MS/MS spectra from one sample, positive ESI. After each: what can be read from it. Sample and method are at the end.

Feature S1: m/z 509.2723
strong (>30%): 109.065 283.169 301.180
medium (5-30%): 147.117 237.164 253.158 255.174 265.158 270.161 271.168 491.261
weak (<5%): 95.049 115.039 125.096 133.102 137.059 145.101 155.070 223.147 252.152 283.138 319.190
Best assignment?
The ion is C27H41O9+. Estimated probability 0.97. Elutes at 4.0 min.
Peaks:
109.065: C7H9O+
147.117: C11H15+
237.164: C18H21+
253.158: C18H21O+
255.174: C18H23O+
265.158: C19H21O+
271.168: C18H23O2+
283.169: C19H23O2+
301.180: C19H25O3+

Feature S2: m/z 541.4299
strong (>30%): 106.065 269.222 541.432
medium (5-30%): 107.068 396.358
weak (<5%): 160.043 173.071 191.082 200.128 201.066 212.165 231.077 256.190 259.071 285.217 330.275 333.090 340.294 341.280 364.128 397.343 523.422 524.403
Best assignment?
C29H57N4O5+; most likely C29H56N4O5 as [M+H]+. No structure assigned. Estimated probability 0.78. Elutes at 4.1 min.
Peaks:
106.065: C7H8N+
201.066: C11H9N2O2+
212.165: C12H22NO2+
256.190: C14H26NO3+
269.222: C15H29N2O2+
285.217: C15H29N2O3+
396.358: C23H46N3O2+ loss of C6H11NO3
523.422: C29H55N4O4+ loss of H2O
541.432: C29H57N4O5+ (precursor)

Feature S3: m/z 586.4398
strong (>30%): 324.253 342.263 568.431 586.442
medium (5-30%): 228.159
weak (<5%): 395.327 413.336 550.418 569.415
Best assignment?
Level 4: C31H59N3O7 | [M+H]+. Elutes at 4.2 min.
Peaks:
228.159: C12H22NO3+
324.253: C19H34NO3+
342.263: C19H36NO4+
413.336: C23H45N2O4+ loss of C8H15NO3
568.431: C31H58N3O6+ loss of H2O
586.442: C31H60N3O7+ (precursor)

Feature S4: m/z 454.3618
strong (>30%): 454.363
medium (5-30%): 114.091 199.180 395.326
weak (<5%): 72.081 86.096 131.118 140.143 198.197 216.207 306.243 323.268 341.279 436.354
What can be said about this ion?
C25H48N3O4+; most likely C25H47N3O4 as [M+H]+. No structure assigned. Estimated probability 0.85. Elutes at 4.2 min.
Peaks:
72.081: C4H10N+
86.096: C5H12N+
114.091: C6H12NO+
140.143: C9H18N+
198.197: C11H24N3+
199.180: C11H23N2O+
216.207: C11H26N3O+
306.243: C19H32NO2+ loss of C6H16N2O2
323.268: C19H35N2O2+ loss of C6H13NO2
341.279: C19H37N2O3+ loss of C6H11NO
395.326: C23H43N2O3+ loss of C2H5NO
436.354: C25H46N3O3+ loss of H2O
454.363: C25H48N3O4+ (precursor)

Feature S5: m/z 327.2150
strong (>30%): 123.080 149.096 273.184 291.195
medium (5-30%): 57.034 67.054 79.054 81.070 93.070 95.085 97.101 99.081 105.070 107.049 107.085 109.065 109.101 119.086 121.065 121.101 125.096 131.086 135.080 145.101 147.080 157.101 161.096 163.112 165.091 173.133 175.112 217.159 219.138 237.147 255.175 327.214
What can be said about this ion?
C18H31O5+; most likely C18H30O5 as [M+H]+. No structure assigned. Estimated probability 0.86. Elutes at 4.2 min.
Peaks:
57.034: C3H5O+
67.054: C5H7+
79.054: C6H7+
81.070: C6H9+
93.070: C7H9+
95.085: C7H11+
97.101: C7H13+
99.081: C6H11O+
105.070: C8H9+
107.049: C7H7O+
107.085: C8H11+
109.065: C7H9O+
109.101: C8H13+
119.086: C9H11+
121.065: C8H9O+
121.101: C9H13+
123.080: C8H11O+
125.096: C8H13O+
131.086: C10H11+ loss of C8H20O5
135.080: C9H11O+ loss of C9H20O4
145.101: C11H13+ loss of C7H18O5
147.080: C10H11O+ loss of C8H20O4
149.096: C10H13O+ loss of C8H18O4
157.101: C12H13+ loss of C6H18O5
161.096: C11H13O+ loss of C7H18O4
163.112: C11H15O+ loss of C7H16O4
165.091: C10H13O2+ loss of C8H18O3
173.133: C13H17+ loss of C5H14O5
175.112: C12H15O+ loss of C6H16O4
217.159: C15H21O+ loss of C3H10O4
255.175: C18H23O+ loss of H8O4
273.184: C18H25O2+ loss of 3 H2O
291.195: C18H27O3+ loss of 2 H2O
327.214: C18H31O5+ (precursor)

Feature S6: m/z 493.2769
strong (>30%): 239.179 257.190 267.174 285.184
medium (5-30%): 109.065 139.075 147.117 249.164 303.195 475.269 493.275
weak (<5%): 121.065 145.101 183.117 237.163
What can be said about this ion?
Tentative composition C27H41O8+. This ion alone may not settle the call. Estimated probability 0.66. Elutes at 4.2 min.
Peaks:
109.065: C7H9O+
121.065: C8H9O+
139.075: C8H11O2+
145.101: C11H13+
147.117: C11H15+
239.179: C18H23+
249.164: C19H21+
257.190: C18H25O+
267.174: C19H23O+
285.184: C19H25O2+
303.195: C19H27O3+ loss of C8H14O5
475.269: C27H39O7+ loss of H2O
493.275: C27H41O8+ (precursor)

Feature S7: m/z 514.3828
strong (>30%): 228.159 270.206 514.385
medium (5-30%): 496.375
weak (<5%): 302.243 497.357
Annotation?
C27H52N3O6+; most likely C27H51N3O6 as [M+H]+. No structure assigned. Class: Fatty Acyls. Estimated probability 0.98. Elutes at 4.2 min.
Peaks:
228.159: C12H22NO3+
270.206: C15H28NO3+
496.375: C27H50N3O5+ loss of H2O
514.385: C27H52N3O6+ (precursor)

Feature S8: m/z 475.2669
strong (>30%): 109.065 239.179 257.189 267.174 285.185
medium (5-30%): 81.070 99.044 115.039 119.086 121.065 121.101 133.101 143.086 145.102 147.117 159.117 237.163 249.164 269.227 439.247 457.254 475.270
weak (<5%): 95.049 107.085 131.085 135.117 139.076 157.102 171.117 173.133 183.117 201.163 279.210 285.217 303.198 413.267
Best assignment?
Tentative composition C27H39O7+. Estimated probability 0.78. Elutes at 4.2 min.
Peaks:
81.070: C6H9+
95.049: C6H7O+
99.044: C5H7O2+
107.085: C8H11+
109.065: C7H9O+
115.039: C5H7O3+
119.086: C9H11+
121.065: C8H9O+
121.101: C9H13+
131.085: C10H11+
133.101: C10H13+
135.117: C10H15+
139.076: C8H11O2+
143.086: C11H11+
145.102: C11H13+
147.117: C11H15+
159.117: C12H15+
171.117: C13H15+
173.133: C13H17+
183.117: C14H15+
237.163: C18H21+
239.179: C18H23+
249.164: C19H21+
257.189: C18H25O+
267.174: C19H23O+
269.227: C20H29+
285.185: C19H25O2+ loss of C8H14O5
439.247: C27H35O5+ loss of 2 H2O
475.270: C27H39O7+ (precursor)

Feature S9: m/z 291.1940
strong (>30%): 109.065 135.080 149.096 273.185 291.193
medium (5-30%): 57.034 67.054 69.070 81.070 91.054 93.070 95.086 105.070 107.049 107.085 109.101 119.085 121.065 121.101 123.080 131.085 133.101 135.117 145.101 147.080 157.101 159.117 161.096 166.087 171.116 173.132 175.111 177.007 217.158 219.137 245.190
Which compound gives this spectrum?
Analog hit: 8-[3-oxo-2-[(E)-pent-2-enyl]cyclopenten-1-yl]octanoic acid | CCC=CCC1=C(CCCCCCCC(=O)O)CCC1=O | [M+H]+ | delta -2.0157 | -H2. Likely C18H26O3, observed as [M+H]+. The link is tentative. Co-elutes with S5, which gives this ion as a fragment: possibly formed in the source. Elutes at 4.3 min.
Peaks:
81.070: C6H9+
91.054: C7H7+
93.070: C7H9+ loss of C11H18O3
95.086: C7H11+ loss of C11H16O3
105.070: C8H9+ loss of C10H18O3
107.049: C7H7O+ loss of C11H20O2
107.085: C8H11+ loss of C10H16O3
109.065: C7H9O+ loss of C11H18O2
109.101: C8H13+ loss of C10H14O3
119.085: C9H11+ loss of C9H16O3
121.065: C8H9O+ loss of C10H18O2
121.101: C9H13+ loss of C9H14O3
123.080: C8H11O+ loss of C10H16O2
131.085: C10H11+ loss of C8H16O3
133.101: C10H13+ loss of C8H14O3
135.080: C9H11O+ loss of C9H16O2
135.117: C10H15+ loss of C8H12O3
145.101: C11H13+ loss of C7H14O3
147.080: C10H11O+ loss of C8H16O2
149.096: C10H13O+ loss of C8H14O2
157.101: C12H13+ loss of C6H14O3
159.117: C12H15+ loss of C6H12O3
161.096: C11H13O+ loss of C7H14O2
171.116: C13H15+ loss of C5H12O3
173.132: C13H17+ loss of C5H10O3
175.111: C12H15O+ loss of C6H12O2
219.137: C14H19O2+ loss of C4H8O
245.190: C17H25O+ loss of CH2O2
273.185: C18H25O2+ loss of H2O
291.193: C18H27O3+ (precursor)

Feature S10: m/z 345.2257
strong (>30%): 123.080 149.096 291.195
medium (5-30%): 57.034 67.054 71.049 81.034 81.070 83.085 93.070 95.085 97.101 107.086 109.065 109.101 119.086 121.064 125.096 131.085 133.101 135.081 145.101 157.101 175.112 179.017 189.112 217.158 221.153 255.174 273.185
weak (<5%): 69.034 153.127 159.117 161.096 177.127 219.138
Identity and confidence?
C18H33O6+; most likely C18H32O6 as [M+H]+. No structure assigned. Estimated probability 0.93. Elutes at 4.3 min.
Peaks:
57.034: C3H5O+
67.054: C5H7+
69.034: C4H5O+
71.049: C4H7O+
81.034: C5H5O+
81.070: C6H9+
83.085: C6H11+
93.070: C7H9+
95.085: C7H11+
97.101: C7H13+
107.086: C8H11+
109.065: C7H9O+
109.101: C8H13+
119.086: C9H11+
121.064: C8H9O+
123.080: C8H11O+
125.096: C8H13O+
131.085: C10H11+
133.101: C10H13+
135.081: C9H11O+
145.101: C11H13+
149.096: C10H13O+ loss of C8H20O5
153.127: C10H17O+ loss of C8H16O5
157.101: C12H13+ loss of C6H20O6
159.117: C12H15+ loss of C6H18O6
161.096: C11H13O+ loss of C7H20O5
175.112: C12H15O+ loss of C6H18O5
177.127: C12H17O+ loss of C6H16O5
189.112: C9H17O4+ loss of C9H16O2
217.158: C15H21O+ loss of C3H12O5
255.174: C18H23O+ loss of H10O5
273.185: C18H25O2+ loss of H8O4
291.195: C18H27O3+ loss of 3 H2O
Structure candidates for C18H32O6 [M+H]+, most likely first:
delta14-9-PhytoF, CCC(O)C=CC(O)C1CC(O)C(CCCCCCCC(=O)O)O1: 0.08
FA 18:2+4O, CCC(O)C1CC(O)C(C=CC(O)CCCCCCCC(=O)O)O1: 0.05
delta14-10-PhytoF, CCC(O)C=CC1OC(C(O)CCCCCCCC(=O)O)CC1O: 0.04
something else: 0.83

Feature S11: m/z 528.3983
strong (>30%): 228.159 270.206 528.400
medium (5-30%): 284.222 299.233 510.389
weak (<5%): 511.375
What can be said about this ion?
C28H54N3O6+; most likely C28H53N3O6 as [M+H]+. No structure assigned. Estimated probability 0.71. Elutes at 4.3 min.
Peaks:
228.159: C12H22NO3+
270.206: C15H28NO3+
284.222: C16H30NO3+
299.233: C16H31N2O3+
510.389: C28H52N3O5+ loss of H2O
511.375: C28H51N2O6+ loss of NH3
528.400: C28H54N3O6+ (precursor)
Structure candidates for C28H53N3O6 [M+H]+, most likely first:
O=C(O)CCCCCCCCCCC(=O)NCCCCNCCCNC(=O)CCCCCCCC(=O)O (in silico): 0.11
O=C(O)CCCCCCCCCCC(=O)NCCCNCCCCNC(=O)CCCCCCCC(=O)O (in silico): 0.03
something else: 0.86

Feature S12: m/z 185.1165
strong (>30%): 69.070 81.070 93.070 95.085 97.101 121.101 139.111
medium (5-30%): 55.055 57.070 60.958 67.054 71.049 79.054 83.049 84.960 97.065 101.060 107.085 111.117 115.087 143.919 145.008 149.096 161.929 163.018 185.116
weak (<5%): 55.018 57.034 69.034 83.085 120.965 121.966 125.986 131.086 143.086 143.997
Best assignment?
The ion is C10H17O3+. Estimated probability 1.00. Elutes at 4.3 min.
Peaks:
55.055: C4H7+ loss of C6H10O3
57.070: C4H9+ loss of C6H8O3
67.054: C5H7+ loss of C5H10O3
69.070: C5H9+ loss of C5H8O3
71.049: C4H7O+ loss of C6H10O2
79.054: C6H7+ loss of C4H10O3
81.070: C6H9+ loss of C4H8O3
83.049: C5H7O+ loss of C5H10O2
83.085: C6H11+ loss of C4H6O3
93.070: C7H9+ loss of C3H8O3
95.085: C7H11+ loss of C3H6O3
97.065: C6H9O+ loss of C4H8O2
97.101: C7H13+ loss of C3H4O3
101.060: C5H9O2+ loss of C5H8O
107.085: C8H11+ loss of C2H6O3
111.117: C8H15+ loss of C2H2O3
121.101: C9H13+ loss of CH2O2 + H2O
139.111: C9H15O+ loss of CH2O2
149.096: C10H13O+ loss of 2 H2O
185.116: C10H17O3+ (precursor)
Structure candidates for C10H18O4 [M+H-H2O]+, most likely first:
Sebacic acid, O=C(O)CCCCCCCCC(=O)O: 0.36
something else: 0.64

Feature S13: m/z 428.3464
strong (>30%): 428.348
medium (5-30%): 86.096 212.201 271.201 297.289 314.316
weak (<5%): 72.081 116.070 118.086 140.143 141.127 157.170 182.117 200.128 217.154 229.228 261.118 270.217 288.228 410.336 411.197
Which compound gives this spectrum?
C23H46N3O4+; most likely C23H45N3O4 as [M+H]+. No structure assigned. Class: Fatty Acyls. Estimated probability 0.89. Elutes at 4.4 min.
Peaks:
72.081: C4H10N+
86.096: C5H12N+
118.086: C5H12NO2+
140.143: C9H18N+
141.127: C9H17O+
157.170: C9H21N2+
182.117: C10H16NO2+
200.128: C10H18NO3+
212.201: C13H26NO+
217.154: C10H21N2O3+
229.228: C13H29N2O+ loss of C10H17NO3
270.217: C14H28N3O2+ loss of C9H18O2
271.201: C14H27N2O3+ loss of C9H19NO
288.228: C14H30N3O3+ loss of C9H16O
297.289: C18H37N2O+ loss of C5H9NO3
314.316: C18H40N3O+ loss of C5H6O3
428.348: C23H46N3O4+ (precursor)
Structure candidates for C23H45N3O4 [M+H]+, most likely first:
CCCCCCCCC(=O)NCCCCNCCCCCNC(=O)CCCC(=O)O (in silico): 0.19
something else: 0.81

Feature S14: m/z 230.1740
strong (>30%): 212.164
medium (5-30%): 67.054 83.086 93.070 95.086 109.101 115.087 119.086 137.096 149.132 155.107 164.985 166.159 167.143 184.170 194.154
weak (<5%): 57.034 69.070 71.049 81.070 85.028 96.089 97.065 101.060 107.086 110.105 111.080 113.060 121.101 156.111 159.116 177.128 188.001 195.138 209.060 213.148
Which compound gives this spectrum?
C12H24NO3+; most likely C12H23NO3 as [M+H]+. No structure assigned. Class: Fatty Acyls. Estimated probability 0.94. Elutes at 4.5 min.
Peaks:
67.054: C5H7+ loss of C7H17NO3
69.070: C5H9+ loss of C7H15NO3
81.070: C6H9+ loss of C6H15NO3
83.086: C6H11+ loss of C6H13NO3
93.070: C7H9+ loss of C5H15NO3
95.086: C7H11+ loss of C5H13NO3
107.086: C8H11+ loss of C4H13NO3
109.101: C8H13+ loss of C4H11NO3
119.086: C9H11+ loss of C3H13NO3
137.096: C9H13O+ loss of C3H11NO2
149.132: C11H17+ loss of CH7NO3
155.107: C9H15O2+ loss of C3H9NO
166.159: C11H20N+ loss of CH2O2 + H2O
167.143: C11H19O+ loss of CH5NO2
184.170: C11H22NO+ loss of CH2O2
194.154: C12H20NO+ loss of 2 H2O
212.164: C12H22NO2+ loss of H2O
Structure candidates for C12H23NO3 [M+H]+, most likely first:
12-amino-12-oxododecanoic acid, NC(=O)CCCCCCCCCCC(=O)O (in silico): 0.21
something else: 0.79

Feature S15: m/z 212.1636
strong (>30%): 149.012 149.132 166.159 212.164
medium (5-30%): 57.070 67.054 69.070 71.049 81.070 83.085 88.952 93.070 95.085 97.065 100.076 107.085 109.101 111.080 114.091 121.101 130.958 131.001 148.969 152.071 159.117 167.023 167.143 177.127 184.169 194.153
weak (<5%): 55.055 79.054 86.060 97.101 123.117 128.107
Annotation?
The ion is C12H22NO2+. Estimated probability 1.00. May be an in-source fragment of S14. Elutes at 4.5 min.
Peaks:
55.055: C4H7+ loss of C8H15NO2
57.070: C4H9+ loss of C8H13NO2
67.054: C5H7+ loss of C7H15NO2
69.070: C5H9+ loss of C7H13NO2
71.049: C4H7O+ loss of C8H15NO
79.054: C6H7+ loss of C6H15NO2
81.070: C6H9+ loss of C6H13NO2
83.085: C6H11+ loss of C6H11NO2
86.060: C4H8NO+ loss of C8H14O
93.070: C7H9+ loss of C5H13NO2
95.085: C7H11+ loss of C5H11NO2
97.065: C6H9O+ loss of C6H13NO
97.101: C7H13+ loss of C5H9NO2
100.076: C5H10NO+ loss of C7H12O
107.085: C8H11+ loss of C4H11NO2
109.101: C8H13+ loss of C4H9NO2
111.080: C7H11O+ loss of C5H11NO
114.091: C6H12NO+ loss of C6H10O
121.101: C9H13+ loss of C3H9NO2
123.117: C9H15+ loss of C3H7NO2
128.107: C7H14NO+ loss of C5H8O
149.132: C11H17+ loss of CH5NO2
159.117: C12H15+ loss of 2 H2O + NH3
166.159: C11H20N+ loss of CH2O2
167.143: C11H19O+ loss of CH3NO
177.127: C12H17O+ loss of H2O + NH3
184.169: C11H22NO+ loss of CO
194.153: C12H20NO+ loss of H2O
212.164: C12H22NO2+ (precursor)

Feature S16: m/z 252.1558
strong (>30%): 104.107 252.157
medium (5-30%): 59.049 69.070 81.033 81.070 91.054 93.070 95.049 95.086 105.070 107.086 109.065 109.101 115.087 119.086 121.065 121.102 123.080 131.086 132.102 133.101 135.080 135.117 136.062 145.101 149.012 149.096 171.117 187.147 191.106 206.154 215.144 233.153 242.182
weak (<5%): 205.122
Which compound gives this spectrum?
C12H23NNaO3+; most likely C12H23NO3 as [M+Na]+. No structure assigned. Class: Fatty Acyls. This ion alone may not settle the call. Estimated probability 0.92. Elutes at 4.5 min.
Peaks:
59.049: C3H7O+ loss of C9H16NNaO2
69.070: C5H9+ loss of C7H14NNaO3
81.033: C5H5O+ loss of C7H18NNaO2
81.070: C6H9+ loss of C6H14NNaO3
91.054: C7H7+ loss of C5H16NNaO3
93.070: C7H9+ loss of C5H14NNaO3
95.049: C6H7O+ loss of C6H16NNaO2
95.086: C7H11+ loss of C5H12NNaO3
104.107: C5H14NO+ loss of C7H9NaO2
105.070: C8H9+ loss of C4H14NNaO3
107.086: C8H11+ loss of C4H12NNaO3
109.065: C7H9O+ loss of C5H14NNaO2
109.101: C8H13+ loss of C4H10NNaO3
119.086: C9H11+ loss of C3H12NNaO3
121.065: C8H9O+ loss of C4H14NNaO2
121.102: C9H13+ loss of C3H10NNaO3
123.080: C8H11O+ loss of C4H12NNaO2
131.086: C10H11+ loss of C2H12NNaO3
132.102: C6H14NO2+ loss of C6H9NaO
133.101: C10H13+ loss of C2H10NNaO3
135.080: C9H11O+ loss of C3H12NNaO2
135.117: C10H15+ loss of C2H8NNaO3
145.101: C11H13+ loss of CH10NNaO3
149.096: C10H13O+ loss of C2H10NNaO2
252.157: C12H23NNaO3+ (precursor)

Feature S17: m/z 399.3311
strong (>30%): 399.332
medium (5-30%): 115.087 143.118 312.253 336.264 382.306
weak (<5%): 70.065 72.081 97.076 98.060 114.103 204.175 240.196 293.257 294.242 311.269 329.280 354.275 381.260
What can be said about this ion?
C21H43N4O3+; most likely C21H42N4O3 as [M+H]+. No structure assigned. Estimated probability 0.89. Elutes at 4.5 min.
Peaks:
72.081: C4H10N+
97.076: C5H9N2+
98.060: C5H8NO+
114.103: C5H12N3+
115.087: C5H11N2O+
143.118: C7H15N2O+
204.175: C14H22N+ loss of C7H21N3O3
240.196: C14H26NO2+ loss of C7H17N3O
294.242: C18H32NO2+ loss of C3H11N3O
311.269: C18H35N2O2+ loss of C3H8N2O
312.253: C18H34NO3+ loss of C3H9N3
329.280: C18H37N2O3+ loss of C3H6N2
336.264: C19H34N3O2+ loss of C2H9NO
354.275: C19H36N3O3+ loss of C2H7N
382.306: C21H40N3O3+ loss of NH3
399.332: C21H43N4O3+ (precursor)

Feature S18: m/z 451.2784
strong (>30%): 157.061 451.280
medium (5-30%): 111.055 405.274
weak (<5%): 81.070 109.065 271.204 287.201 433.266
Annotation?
The ion is C24H39N2O6+. Estimated probability 0.97. Elutes at 4.5 min.
Peaks:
81.070: C6H9+
109.065: C7H9O+
111.055: C5H7N2O+
157.061: C6H9N2O3+
405.274: C23H37N2O4+ loss of CH2O2
451.280: C24H39N2O6+ (precursor)

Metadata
Organism: Equus quagga boehmi
Instrument: Q Exactive
Method: LC-MS/MS, Q Exactive, DDA
Extract: 50% methanol
Material: feces
Dataset: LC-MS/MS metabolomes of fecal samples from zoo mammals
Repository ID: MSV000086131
